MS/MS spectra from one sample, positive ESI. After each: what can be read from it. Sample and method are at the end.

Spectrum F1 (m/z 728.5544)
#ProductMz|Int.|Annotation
337.272|100|C21H37O3+
339.288|96|C21H39O3+
365.303|48|C23H41O3+
392.290|18|C20H43NO4P+
390.275|15|C20H41NO4P+
95.085|11|C7H11+
294.314|11|C20H40N+
364.260|9|C18H39NO4P+
292.299|8|C20H38N+
109.101|7|C8H13+
C41H79NO7P+; most likely C41H78NO7P as [M+H]+. No structure assigned. Class: Glycerophospholipids. Eluted at 3422 s.

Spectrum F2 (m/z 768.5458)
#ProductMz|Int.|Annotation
627.529|100|C39H72NaO4+
164.007|76|C2H8NNaO4P+
605.547|65|
184.072|54|
120.966|43|
341.303|37|C21H41O3+
709.510|15|C39H75NaO7P+ (loss of C2H5NO)
146.981|14|C2H5NaO4P+
725.505|12|C39H75NaO8P+ (loss of C2H5N)
563.536|10|
The ion is C41H80NNaO8P+. Class: Glycerophospholipids. Eluted at 3435 s.

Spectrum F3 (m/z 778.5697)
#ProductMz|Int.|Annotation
387.287|100|C25H39O3+
389.303|31|C25H41O3+
392.290|24|C20H43NO4P+
294.314|19|C20H40N+
95.085|11|C7H11+
93.070|11|C7H9+
119.085|11|C9H11+
184.072|10|C5H15NO4P+
121.101|10|C9H13+
91.054|9|C7H7+
The ion is C45H81NO7P+. Class: Glycerophospholipids. Eluted at 3438 s.

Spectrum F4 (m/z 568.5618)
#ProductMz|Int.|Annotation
550.553|100|C36H72NO2+ (loss of H2O)
284.294|76|C18H38NO+
266.283|27|C18H36N+
302.304|9|C18H40NO2+
532.542|7|C36H70NO+ (loss of 2 H2O)
C36H74NO3+; most likely C36H73NO3 as [M+H]+. No structure assigned. Class: Sphingolipids. Eluted at 3448 s.

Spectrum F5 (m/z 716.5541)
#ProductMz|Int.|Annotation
339.288|100|C21H39O3+
184.072|45|C5H15NO4P+
353.303|41|C22H41O3+
378.275|16|C19H41NO4P+
280.298|14|C19H38N+
95.085|7|C7H11+
364.259|6|C18H39NO4P+
135.116|6|C10H15+
121.100|6|C9H13+
266.283|6|C18H36N+
C40H79NO7P+; most likely C40H78NO7P as [M+H]+. No structure assigned. Class: Glycerophospholipids. Eluted at 3451 s.

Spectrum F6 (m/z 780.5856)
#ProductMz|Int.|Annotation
417.334|100|C27H45O3+
391.319|40|C25H43O3+
364.259|22|C18H39NO4P+
389.303|16|C25H41O3+
184.072|14|C5H15NO4P+
266.283|13|C18H36N+
95.085|12|C7H11+
121.101|10|C9H13+
93.070|8|C7H9+
109.101|8|C8H13+
The ion is C45H83NO7P+. Class: Glycerophospholipids. Eluted at 3473 s.

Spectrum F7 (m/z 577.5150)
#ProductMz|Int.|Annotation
577.516|100|precursor
95.085|55|C7H11+
109.101|39|C8H13+
97.101|25|C7H13+
265.251|21|C18H33O+
135.116|20|C10H15+
121.101|19|C9H13+
123.116|19|C9H15+
239.236|15|C16H31O+
149.132|11|C11H17+
The ion is C37H69O4+. Class: Glycerolipids. Eluted at 3515 s.

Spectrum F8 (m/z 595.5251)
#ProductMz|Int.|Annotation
339.288|100|C21H39O3+
313.272|57|C19H37O3+
265.251|44|C18H33O+
257.246|37|C16H33O2+
95.085|36|C7H11+
239.236|29|C16H31O+
109.101|28|C8H13+
247.241|20|C18H31+
97.101|20|C7H13+
135.116|17|C10H15+
C37H71O5+; most likely C37H70O5 as [M+H]+. No structure assigned. Class: Glycerolipids. Eluted at 3525 s.

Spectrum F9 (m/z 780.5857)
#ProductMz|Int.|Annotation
389.303|100|C25H41O3+
392.290|21|C20H43NO4P+
294.314|12|C20H40N+
95.085|7|C7H11+
361.272|7|C23H37O3+
121.101|7|C9H13+
93.069|6|C7H9+
119.085|5|C9H11+
417.334|5|C27H45O3+
107.085|5|C8H11+
The ion is C45H83NO7P+. Class: Glycerophospholipids. Eluted at 3537 s.

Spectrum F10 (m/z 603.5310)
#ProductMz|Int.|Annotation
603.531|100|precursor
95.085|49|C7H11+
109.101|37|C8H13+
265.251|34|C18H33O+
135.116|34|C10H15+
121.101|33|C9H13+
97.101|30|C7H13+
149.132|18|C11H17+
247.241|16|C18H31+
123.116|14|C9H15+
C39H71O4+; most likely C39H72O5 as [M+H-H2O]+. No structure assigned. Class: Glycerolipids. Eluted at 3538 s.

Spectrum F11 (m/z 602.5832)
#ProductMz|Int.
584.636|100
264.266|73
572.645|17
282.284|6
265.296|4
ceramide; Cer 18:1;O2/22:1; C40H77NO3; [M+H-H2O]+. Double-bond positions are not determined. Eluted at 3565 s.

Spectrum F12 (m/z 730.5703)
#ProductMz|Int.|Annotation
339.288|100|C21H39O3+
367.319|69|C23H43O3+
392.290|17|C20H43NO4P+
364.259|11|C18H39NO4P+
294.314|10|C20H40N+
184.072|6|C5H15NO4P+
266.283|6|C18H36N+
95.085|5|C7H11+
109.101|4|C8H13+
97.101|4|C7H13+
The ion is C41H81NO7P+. Class: Glycerophospholipids. Eluted at 3573 s.

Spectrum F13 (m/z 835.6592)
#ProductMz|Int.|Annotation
652.596|100|C42H79NNaO2+
776.588|28|C44H84NNaO6P+ (loss of C3H9N)
146.981|14|C2H5NaO4P+
184.072|9|
C47H93N2NaO6P+; most likely C47H93N2O6P as [M+Na]+. No structure assigned. Class: Sphingolipids. Eluted at 3620 s.

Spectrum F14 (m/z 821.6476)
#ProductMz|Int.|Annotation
638.581|100|
762.573|27|C43H82NNaO6P+ (loss of C3H9N)
146.981|14|C2H5NaO4P+
184.072|10|
C46H91N2NaO6P+; most likely C46H91N2O6P as [M+Na]+. No structure assigned. Class: Sphingolipids. Eluted at 3628 s.

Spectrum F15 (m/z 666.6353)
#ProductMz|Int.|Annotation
282.278|100|C18H36NO+
264.267|82|C18H34N+
300.288|76|C18H38NO2+
265.251|23|C18H33O+
648.625|20|C42H82NO3+ (loss of H2O)
318.299|18|C18H40NO3+
630.615|18|C42H80NO2+ (loss of 2 H2O)
95.085|13|C7H11+
252.267|12|C17H34N+
311.293|11|C20H39O2+
C42H84NO4+; most likely C42H83NO4 as [M+H]+. No structure assigned. Class: Organooxygen compounds. Eluted at 3646 s.

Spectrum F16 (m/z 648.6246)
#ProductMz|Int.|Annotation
630.615|100|C42H80NO2+ (loss of H2O)
284.293|33|C18H38NO+
266.283|17|C18H36N+
648.625|15|precursor
264.267|7|C18H34N+
612.604|7|C42H78NO+ (loss of 2 H2O)
282.278|7|C18H36NO+
302.304|7|C18H40NO2+
C42H82NO3+; most likely C42H81NO3 as [M+H]+. No structure assigned. Eluted at 3660 s.

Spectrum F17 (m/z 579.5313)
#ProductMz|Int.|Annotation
579.532|100|precursor
95.085|43|C7H11+
109.101|30|C8H13+
97.101|19|C7H13+
123.116|18|C9H15+
239.236|13|C16H31O+
111.116|9|C8H15+
137.132|9|C10H17+
267.267|8|C18H35O+
151.147|4|C11H19+
The ion is C37H71O4+. Class: Glycerolipids. Eluted at 3684 s.

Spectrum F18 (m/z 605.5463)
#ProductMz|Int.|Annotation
605.547|100|precursor
95.085|74|C7H11+
109.101|53|C8H13+
97.101|39|C7H13+
135.116|26|C10H15+
121.101|25|C9H13+
123.116|24|C9H15+
265.251|22|C18H33O+
111.116|20|C8H15+
149.132|12|C11H17+
C39H73O4+; most likely C39H74O5 as [M+H-H2O]+. No structure assigned. Class: Glycerolipids. Eluted at 3699 s.

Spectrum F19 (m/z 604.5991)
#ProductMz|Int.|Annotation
264.267|100|C18H34N+
282.278|20|C18H36NO+
252.267|13|C17H34N+
ceramide; Cer 18:1;O2/22:0; C40H79NO3; [M+H-H2O]+. Double-bond positions are not determined. Eluted at 3727 s.

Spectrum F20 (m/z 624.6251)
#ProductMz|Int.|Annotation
606.615|100|C40H80NO2+ (loss of H2O)
284.293|40|C18H38NO+
266.283|21|C18H36N+
340.356|20|C22H46NO+
302.304|9|C18H40NO2+
588.605|7|C40H78NO+ (loss of 2 H2O)
C40H82NO3+; most likely C40H81NO3 as [M+H]+. No structure assigned. Class: Sphingolipids. Eluted at 3779 s.

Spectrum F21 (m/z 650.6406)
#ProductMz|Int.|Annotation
632.631|100|C42H82NO2+ (loss of H2O)
284.293|84|C18H38NO+
266.283|55|C18H36N+
614.620|15|C42H80NO+ (loss of 2 H2O)
95.085|13|C7H11+
109.101|9|C8H13+
97.101|9|C7H13+
254.283|8|C17H36N+
302.304|6|C18H40NO2+
123.116|4|C9H15+
C42H84NO3+; most likely C42H83NO3 as [M+H]+. No structure assigned. Class: Sphingolipids. Eluted at 3784 s.

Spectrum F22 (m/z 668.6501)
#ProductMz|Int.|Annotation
650.641|100|C42H84NO3+ (loss of H2O)
300.288|68|C18H38NO2+
282.278|66|C18H36NO+
264.267|45|C18H34N+
311.293|34|C20H39O2+
312.296|33|
318.299|27|C18H40NO3+
368.387|20|C24H50NO+
632.630|20|C42H82NO2+ (loss of 2 H2O)
265.251|15|C18H33O+
C42H86NO4+; most likely C42H85NO4 as [M+H]+. No structure assigned. Class: Sphingolipids. Eluted at 3801 s.

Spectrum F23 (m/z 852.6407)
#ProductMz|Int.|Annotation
711.623|100|C47H83O4+
425.396|93|C27H53O3+
184.072|87|C5H15NO4P+
95.085|15|C7H11+
203.178|14|C15H23+
119.085|13|C9H11+
185.076|11|
91.054|10|C7H7+
109.101|10|C8H13+
133.100|9|C10H13+
The ion is C49H91NO8P+. Class: Glycerophospholipids. Eluted at 3808 s.

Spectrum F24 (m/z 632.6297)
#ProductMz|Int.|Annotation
264.267|100|C18H34N+
282.278|21|C18H36NO+
252.267|13|C17H34N+
292.298|5|C20H38N+
ceramide; Cer 18:1;O2/24:0; C42H83NO3; [M+H-H2O]+. Double-bond positions are not determined. Eluted at 3855 s.

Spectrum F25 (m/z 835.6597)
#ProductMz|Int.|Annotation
652.597|100|C42H79NNaO2+
776.588|32|C44H84NNaO6P+ (loss of C3H9N)
146.981|11|C2H5NaO4P+
184.072|9|
C47H93N2NaO6P+; most likely C47H93N2O6P as [M+Na]+. No structure assigned. Class: Sphingolipids. Eluted at 3892 s.

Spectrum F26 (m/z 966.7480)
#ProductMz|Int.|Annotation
91.054|100|C7H7+
95.085|65|C7H11+
131.085|63|C10H11+
117.069|59|C9H9+
119.085|57|C9H11+
93.069|56|C7H9+
105.069|55|C8H9+
107.085|39|C8H11+
145.100|37|C11H13+
133.100|32|C10H13+
C63H100NO6+; most likely C63H96O6 as [M+NH4]+. No structure assigned. Class: Glycerolipids. Eluted at 3998 s.

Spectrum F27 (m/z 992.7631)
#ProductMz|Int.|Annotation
647.498|100|C43H67O4+
91.054|80|C7H7+
95.085|64|C7H11+
131.085|55|C10H11+
119.085|51|C9H11+
93.069|47|C7H9+
133.100|45|C10H13+
105.069|45|C8H9+
117.069|42|C9H9+
145.100|39|C11H13+
triacylglycerol; TG 62:14; C65H98O6; [M+NH4]+. Eluted at 4021 s.

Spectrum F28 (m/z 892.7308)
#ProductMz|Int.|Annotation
573.484|100|C37H65O4+
95.085|80|C7H11+
121.101|75|C9H13+
184.072|57|
93.070|56|C7H9+
337.272|51|C21H37O3+
109.101|49|C8H13+
135.116|47|C10H15+
597.484|46|C39H65O4+
571.469|45|C37H63O4+
triacylglycerol; TG 54:8; C57H94O6; [M+NH4]+. Sum composition; the individual chains are not resolved. Eluted at 4026 s.

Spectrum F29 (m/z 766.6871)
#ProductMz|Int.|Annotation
521.453|100|C33H61O4+
493.422|63|C31H57O4+
495.438|53|C31H59O4+
467.407|44|C29H55O4+
549.484|41|C35H65O4+
95.085|28|C7H11+
577.515|27|C37H69O4+
109.101|19|C8H13+
211.204|13|C14H27O+
97.101|11|C7H13+
triacylglycerol; TG 44:1; C47H88O6; [M+NH4]+. Only the total of carbons and double bonds is known. Eluted at 4058 s.

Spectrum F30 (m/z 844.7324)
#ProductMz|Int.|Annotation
574.487|100|
548.472|56|
573.484|43|C37H65O4+
547.469|32|C35H63O4+
184.072|24|
95.085|21|C7H11+
121.101|18|C9H13+
135.116|18|C10H15+
237.220|17|C16H29O+
109.101|15|C8H13+
Lipid: TG 50:4 (C53H94O6, [M+NH4]+). Eluted at 4077 s.

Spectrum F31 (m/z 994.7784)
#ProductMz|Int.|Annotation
649.515|100|C43H69O4+
91.054|57|C7H7+
131.085|47|C10H11+
95.085|47|C7H11+
93.070|44|C7H9+
119.085|44|C9H11+
121.101|43|C9H13+
117.069|42|C9H9+
145.100|37|C11H13+
105.069|36|C8H9+
[M+NH4]+ of TG 62:13, C65H100O6 (rule-based lipid annotation). Only the total of carbons and double bonds is known. Eluted at 4087 s.

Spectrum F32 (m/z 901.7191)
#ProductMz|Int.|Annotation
901.719|100|precursor
621.482|34|C39H66NaO4+
599.500|22|
644.468|3|
95.085|3|C7H11+
263.235|2|C18H31O+
623.497|2|C39H68NaO4+
619.466|2|C39H64NaO4+
646.485|2|
550.488|2|
C57H98NaO6+; most likely C57H98O6 as [M+Na]+. No structure assigned. Class: Glycerolipids. Eluted at 4106 s.

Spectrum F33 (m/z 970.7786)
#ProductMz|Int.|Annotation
119.085|100|C9H11+
339.287|95|C21H39O3+
625.515|90|C41H69O4+
91.054|87|C7H7+
95.085|82|C7H11+
131.085|75|C10H11+
93.069|75|C7H9+
133.100|73|C10H13+
649.513|72|C43H69O4+
121.101|71|C9H13+
[M+NH4]+ of TG 60:11, C63H100O6 (rule-based lipid annotation). Eluted at 4108 s.

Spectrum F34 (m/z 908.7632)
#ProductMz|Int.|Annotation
95.085|100|C7H11+
109.101|63|C8H13+
91.054|58|C7H7+
121.101|51|C9H13+
93.070|50|C7H9+
119.085|49|C9H11+
131.085|47|C10H11+
105.069|43|C8H9+
133.100|39|C10H13+
135.116|39|C10H15+
C58H102NO6+; most likely C58H98O6 as [M+NH4]+. No structure assigned. Class: Glycerolipids. Eluted at 4121 s.

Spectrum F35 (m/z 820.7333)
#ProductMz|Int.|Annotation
549.485|100|C35H65O4+
521.454|66|C33H61O4+
547.469|59|C35H63O4+
575.500|59|C37H67O4+
95.085|25|C7H11+
523.469|18|C33H63O4+
109.101|18|C8H13+
237.220|18|C16H29O+
135.116|14|C10H15+
121.101|12|C9H13+
Level 3: TG 48:2 | C51H94O6 | [M+NH4]+. Eluted at 4130 s.

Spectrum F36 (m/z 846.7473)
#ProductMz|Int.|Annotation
549.484|100|C35H65O4+
575.500|97|C37H67O4+
547.468|72|C35H63O4+
573.484|55|C37H65O4+
601.515|43|C39H69O4+
95.085|34|C7H11+
109.101|26|C8H13+
121.100|19|C9H13+
135.116|19|C10H15+
123.116|17|C9H15+
Lipid: TG 50:3 (C53H96O6, [M+NH4]+). Eluted at 4138 s.

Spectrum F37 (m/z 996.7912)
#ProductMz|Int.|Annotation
651.530|100|C43H71O4+
91.054|52|C7H7+
95.085|44|C7H11+
131.085|43|C10H11+
119.085|38|C9H11+
105.069|35|C8H9+
93.069|32|C7H9+
117.069|31|C9H9+
109.101|31|C8H13+
145.100|28|C11H13+
Lipid: TG 62:12 (C65H102O6, [M+NH4]+). Eluted at 4140 s.

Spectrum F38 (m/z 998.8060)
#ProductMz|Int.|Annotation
653.547|100|C43H73O4+
131.085|63|C10H11+
91.054|61|C7H7+
95.085|61|C7H11+
119.085|56|C9H11+
105.069|49|C8H9+
93.069|48|C7H9+
117.069|48|C9H9+
145.100|42|C11H13+
121.101|41|C9H13+
[M+NH4]+ of TG 62:11, C65H104O6 (rule-based lipid annotation). Only the total of carbons and double bonds is known. Eluted at 4158 s.

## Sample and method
Species: Mus musculus
Acquired on: LTQ Orbitrap Velos Pro
Preparation in this study: Lung homogenized in ammonium bicarbonate; MPLEx chloroform/methanol extraction, lipid (organic) phase analysed by LC-MS/MS on LTQ Orbitrap Velos Pro, positive mode.
Method: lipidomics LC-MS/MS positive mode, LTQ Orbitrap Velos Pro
Material: lung
Time: 4 days
Title: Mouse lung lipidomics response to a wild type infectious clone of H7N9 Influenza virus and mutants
